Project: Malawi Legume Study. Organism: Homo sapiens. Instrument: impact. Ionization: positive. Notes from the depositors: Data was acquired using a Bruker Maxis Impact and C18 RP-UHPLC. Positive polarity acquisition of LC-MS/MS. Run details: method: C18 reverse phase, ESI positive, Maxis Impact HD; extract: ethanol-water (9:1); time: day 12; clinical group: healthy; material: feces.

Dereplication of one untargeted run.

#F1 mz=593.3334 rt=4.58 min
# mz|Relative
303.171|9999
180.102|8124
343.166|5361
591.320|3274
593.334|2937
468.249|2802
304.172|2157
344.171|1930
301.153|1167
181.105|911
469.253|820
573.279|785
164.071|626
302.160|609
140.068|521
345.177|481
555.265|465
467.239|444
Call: Main product ions: 303.171 C17H23N2O3+, 180.102 C10H14NO2+. Ion C33H45N4O6+, likely [M+H]+ of C33H44N4O6; structure open. Estimated probability 0.98.
Candidates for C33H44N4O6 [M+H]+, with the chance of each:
Urobilinogen, CCC1=C(C)C(Cc2[nH]c(Cc3[nH]c(CC4NC(=O)C(C)=C4CC)c(C)c3CCC(=O)O)c(CCC(=O)O)c2C)NC1=O 0.47
CCC1=C(C)C(Cc2[nH]c(Cc3[nH]c(CC4NC(=O)C(CC)=C4C)c(C)c3CCC(=O)O)c(CCC(=O)O)c2C)NC1=O 0.14
something else 0.39

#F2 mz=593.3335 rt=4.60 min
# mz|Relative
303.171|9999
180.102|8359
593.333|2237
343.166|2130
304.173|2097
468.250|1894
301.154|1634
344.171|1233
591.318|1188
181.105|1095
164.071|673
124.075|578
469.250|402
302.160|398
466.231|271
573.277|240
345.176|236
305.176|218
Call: Ion C33H45N4O6+, likely [M+H]+ of C33H44N4O6; structure open. Estimated probability 0.99.
Candidates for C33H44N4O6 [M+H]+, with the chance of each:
Urobilinogen, CCC1=C(C)C(Cc2[nH]c(Cc3[nH]c(CC4NC(=O)C(C)=C4CC)c(C)c3CCC(=O)O)c(CCC(=O)O)c2C)NC1=O 0.47
CCC1=C(C)C(Cc2[nH]c(Cc3[nH]c(CC4NC(=O)C(CC)=C4C)c(C)c3CCC(=O)O)c(CCC(=O)O)c2C)NC1=O 0.14
something else 0.39

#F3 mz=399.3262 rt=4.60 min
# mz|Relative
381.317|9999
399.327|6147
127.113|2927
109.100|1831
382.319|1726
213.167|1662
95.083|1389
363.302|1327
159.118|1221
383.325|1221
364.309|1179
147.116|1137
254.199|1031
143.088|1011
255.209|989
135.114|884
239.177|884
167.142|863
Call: Fragments: 381.317 C27H41O+, 159.118 C12H15+, 109.100 C8H13+. Composition C27H43O2+; not identified further. Estimated probability 0.96.
Candidates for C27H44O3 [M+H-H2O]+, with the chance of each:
epoxy-7alpha-hydroxycholesterol, CC(CCC1OC1(C)C)C1CCC2C3C(O)C=C4CC(O)CCC4(C)C3CCC12C 0.15
Calcitriol, C=C1C(=CC=C2CCCC3(C)C2CCC3C(C)CCCC(C)(C)O)CC(O)CC1O 0.12
Secalciferol, C=C1CCC(O)CC1=CC=C1CCCC2(C)C1CCC2C(C)CCC(O)C(C)(C)O 0.11
Tacalcitol, C=C1C(=CC=C2CCCC3(C)C2CCC3C(C)CCC(O)C(C)C)CC(O)CC1O 0.04
something else 0.58

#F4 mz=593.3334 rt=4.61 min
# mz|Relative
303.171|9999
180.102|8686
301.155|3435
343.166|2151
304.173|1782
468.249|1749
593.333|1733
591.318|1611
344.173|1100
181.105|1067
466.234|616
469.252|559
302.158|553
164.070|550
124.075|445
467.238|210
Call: Ion C33H45N4O6+, likely [M+H]+ of C33H44N4O6; structure open. Estimated probability 0.99.
Candidates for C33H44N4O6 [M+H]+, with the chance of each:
Urobilinogen, CCC1=C(C)C(Cc2[nH]c(Cc3[nH]c(CC4NC(=O)C(C)=C4CC)c(C)c3CCC(=O)O)c(CCC(=O)O)c2C)NC1=O 0.47
CCC1=C(C)C(Cc2[nH]c(Cc3[nH]c(CC4NC(=O)C(CC)=C4C)c(C)c3CCC(=O)O)c(CCC(=O)O)c2C)NC1=O 0.14
something else 0.39

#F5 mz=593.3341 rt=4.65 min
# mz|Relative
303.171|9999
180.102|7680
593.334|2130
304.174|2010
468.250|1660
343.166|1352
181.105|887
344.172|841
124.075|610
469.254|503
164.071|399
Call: Ion C33H45N4O6+, likely [M+H]+ of C33H44N4O6; structure open. Class: Tetrapyrroles and derivatives. Estimated probability 0.99.
Candidates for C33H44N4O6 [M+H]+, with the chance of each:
Urobilinogen, CCC1=C(C)C(Cc2[nH]c(Cc3[nH]c(CC4NC(=O)C(C)=C4CC)c(C)c3CCC(=O)O)c(CCC(=O)O)c2C)NC1=O 0.47
CCC1=C(C)C(Cc2[nH]c(Cc3[nH]c(CC4NC(=O)C(CC)=C4C)c(C)c3CCC(=O)O)c(CCC(=O)O)c2C)NC1=O 0.14
something else 0.39

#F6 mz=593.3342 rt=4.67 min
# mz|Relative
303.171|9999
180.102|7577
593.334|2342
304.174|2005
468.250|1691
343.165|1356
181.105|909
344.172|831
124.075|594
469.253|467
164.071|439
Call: Ion C33H45N4O6+, likely [M+H]+ of C33H44N4O6; structure open. Class: Tetrapyrroles and derivatives. Estimated probability 0.99.
Candidates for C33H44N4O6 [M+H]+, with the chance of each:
Urobilinogen, CCC1=C(C)C(Cc2[nH]c(Cc3[nH]c(CC4NC(=O)C(C)=C4CC)c(C)c3CCC(=O)O)c(CCC(=O)O)c2C)NC1=O 0.47
CCC1=C(C)C(Cc2[nH]c(Cc3[nH]c(CC4NC(=O)C(CC)=C4C)c(C)c3CCC(=O)O)c(CCC(=O)O)c2C)NC1=O 0.14
something else 0.39

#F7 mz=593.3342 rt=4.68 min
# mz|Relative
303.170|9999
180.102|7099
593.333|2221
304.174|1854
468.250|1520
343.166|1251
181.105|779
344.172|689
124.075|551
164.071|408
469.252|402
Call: Ion C33H45N4O6+, likely [M+H]+ of C33H44N4O6; structure open. Estimated probability 0.99.
Candidates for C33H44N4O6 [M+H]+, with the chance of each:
Urobilinogen, CCC1=C(C)C(Cc2[nH]c(Cc3[nH]c(CC4NC(=O)C(C)=C4CC)c(C)c3CCC(=O)O)c(CCC(=O)O)c2C)NC1=O 0.47
CCC1=C(C)C(Cc2[nH]c(Cc3[nH]c(CC4NC(=O)C(CC)=C4C)c(C)c3CCC(=O)O)c(CCC(=O)O)c2C)NC1=O 0.14
something else 0.39

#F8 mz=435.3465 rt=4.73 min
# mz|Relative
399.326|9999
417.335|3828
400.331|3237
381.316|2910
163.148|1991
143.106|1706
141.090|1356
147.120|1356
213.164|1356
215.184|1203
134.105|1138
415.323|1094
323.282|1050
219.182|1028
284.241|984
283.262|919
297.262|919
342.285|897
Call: Composition C27H47O4+; not identified further. Estimated probability 0.99.

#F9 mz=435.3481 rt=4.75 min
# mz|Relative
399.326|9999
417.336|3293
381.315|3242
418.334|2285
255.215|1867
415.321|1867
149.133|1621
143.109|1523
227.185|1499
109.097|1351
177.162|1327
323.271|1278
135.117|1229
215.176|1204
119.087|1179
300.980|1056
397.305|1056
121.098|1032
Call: Main product ions: 417.336 C27H45O3+, 399.326 C27H43O2+, 381.315 C27H41O+, 149.133 C11H17+. Composition C27H47O4+; not identified further. Class: Steroids and steroid derivatives. Estimated probability 0.99.
Candidates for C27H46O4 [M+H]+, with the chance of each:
CC(CCCC(C)(C)O)C1CCC2C(=CC=C3CC(O)C(C)(O)C(O)C3)CCCC21C 0.09
CC(CCCC(C)(C)O)C1CCC2C(=CC=C3CC(O)C(CO)C(O)C3)CCCC21C 0.05
something else 0.86

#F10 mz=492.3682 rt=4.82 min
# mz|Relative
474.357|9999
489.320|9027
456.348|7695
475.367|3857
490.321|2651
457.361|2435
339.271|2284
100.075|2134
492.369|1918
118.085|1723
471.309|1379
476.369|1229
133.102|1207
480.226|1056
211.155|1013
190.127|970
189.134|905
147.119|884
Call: Fragment formulas: 474.357 C29H48NO4+, 456.348 C29H46NO3+. Composition C29H50NO5+; not identified further. Estimated probability 0.91.

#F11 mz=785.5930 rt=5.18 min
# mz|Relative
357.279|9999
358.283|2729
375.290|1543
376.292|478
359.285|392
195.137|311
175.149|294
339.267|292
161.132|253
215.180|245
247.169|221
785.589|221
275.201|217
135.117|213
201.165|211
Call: Composition C48H81O8+; not identified further. Estimated probability 1.00.

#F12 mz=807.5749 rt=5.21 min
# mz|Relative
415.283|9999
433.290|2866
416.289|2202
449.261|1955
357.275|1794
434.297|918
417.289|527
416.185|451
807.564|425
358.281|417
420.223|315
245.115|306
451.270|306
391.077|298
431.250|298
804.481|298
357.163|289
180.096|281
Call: Composition C48H80NaO8+; not identified further. Estimated probability 0.97.

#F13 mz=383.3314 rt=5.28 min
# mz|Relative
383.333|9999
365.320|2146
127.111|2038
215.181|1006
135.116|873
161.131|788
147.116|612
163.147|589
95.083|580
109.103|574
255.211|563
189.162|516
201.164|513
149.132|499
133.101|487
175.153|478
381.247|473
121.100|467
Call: Composition C27H43O+; not identified further. Estimated probability 1.00.

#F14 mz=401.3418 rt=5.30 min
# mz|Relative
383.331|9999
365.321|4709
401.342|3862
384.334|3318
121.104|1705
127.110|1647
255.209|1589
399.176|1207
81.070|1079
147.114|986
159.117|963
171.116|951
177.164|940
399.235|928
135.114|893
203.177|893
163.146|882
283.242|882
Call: Composition C27H45O2+; not identified further. Class: Steroids and steroid derivatives. Estimated probability 1.00.
Candidates, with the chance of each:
alfacalcidol, C=C1C(=CC=C2CCCC3(C)C2CCC3C(C)CCCC(C)C)CC(O)CC1O as [M+H]+ 0.21
24S,25-dihydroxycholesterol, CC(CCC(O)C(C)(C)O)C1CCC2C3CC=C4CC(O)CCC4(C)C3CCC12C as [M+H-H2O]+ 0.08
7alpha,25-dihydroxycholesterol, CC(CCCC(C)(C)O)C1CCC2C3C(O)C=C4CC(O)CCC4(C)C3CCC12C as [M+H-H2O]+ 0.07
25-epoxycholesterol, CC(CCC1OC1(C)C)C1CCC2C3CC=C4CC(O)CCC4(C)C3CCC12C as [M+H]+ 0.07
3beta-hydroxy-5-cholesten-26-al, CC(C=O)CCCC(C)C1CCC2C3CC=C4CC(O)CCC4(C)C3CCC12C as [M+H]+ 0.06
something else 0.51

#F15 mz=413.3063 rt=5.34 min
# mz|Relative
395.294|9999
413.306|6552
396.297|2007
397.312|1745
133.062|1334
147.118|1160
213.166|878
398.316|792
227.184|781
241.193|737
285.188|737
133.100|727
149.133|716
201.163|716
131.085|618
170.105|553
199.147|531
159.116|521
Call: Main product ions: 395.294 C27H39O2+, 147.118 C11H15+. Composition C27H41O3+; not identified further. Estimated probability 0.97.
Candidates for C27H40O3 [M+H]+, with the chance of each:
CC(CO)CC1=C2CC3C4CC=C5CC(O)CCC5(C)C4CCC3(C)C2C(C)C1=O 0.14
Delta(1),Delta(7)-dafachronic acid, CC(CCCC(C)C1CCC2C3=CCC4CC(=O)C=CC4(C)C3CCC21C)C(=O)O 0.03
something else 0.83

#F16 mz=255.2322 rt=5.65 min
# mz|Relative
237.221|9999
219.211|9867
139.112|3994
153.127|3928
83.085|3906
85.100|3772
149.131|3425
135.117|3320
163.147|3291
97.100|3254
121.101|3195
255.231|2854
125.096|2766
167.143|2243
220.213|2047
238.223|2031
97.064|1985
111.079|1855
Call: Composition C16H31O2+; not identified further. Estimated probability 1.00.

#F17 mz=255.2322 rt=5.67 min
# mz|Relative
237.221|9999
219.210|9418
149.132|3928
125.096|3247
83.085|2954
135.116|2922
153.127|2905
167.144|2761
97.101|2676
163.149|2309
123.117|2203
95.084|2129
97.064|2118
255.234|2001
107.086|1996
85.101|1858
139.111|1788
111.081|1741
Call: Main product ions: 237.221 C16H29O+, 219.210 C16H27+, 125.096 C8H13O+. Composition C16H31O2+; not identified further. Estimated probability 1.00.

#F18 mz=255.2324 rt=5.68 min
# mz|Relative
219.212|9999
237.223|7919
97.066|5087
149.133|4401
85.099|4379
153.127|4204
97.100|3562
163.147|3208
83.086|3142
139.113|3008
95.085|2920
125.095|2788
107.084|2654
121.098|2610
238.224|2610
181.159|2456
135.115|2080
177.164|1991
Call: Composition C16H31O2+; not identified further. Estimated probability 1.00.

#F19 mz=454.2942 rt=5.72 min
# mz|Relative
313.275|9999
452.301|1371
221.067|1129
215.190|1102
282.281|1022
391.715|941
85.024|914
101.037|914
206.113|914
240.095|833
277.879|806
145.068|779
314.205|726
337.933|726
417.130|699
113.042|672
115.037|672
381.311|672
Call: Fragments: 313.275 C19H37O3+, 282.281 C18H36NO+. lysophosphatidylethanolamine; LPE 16:0; C21H44NO7P; [M+H]+. The spectrum gives chain length, not branching or attachment site.

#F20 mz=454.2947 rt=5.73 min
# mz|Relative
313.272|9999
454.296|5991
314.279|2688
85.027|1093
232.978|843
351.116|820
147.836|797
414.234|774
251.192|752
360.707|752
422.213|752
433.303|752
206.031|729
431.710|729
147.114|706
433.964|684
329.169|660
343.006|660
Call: Fragments are those of a lysophosphatidylethanolamine. Mass fits LPE 16:0, C21H44NO7P, as [M+H]+.
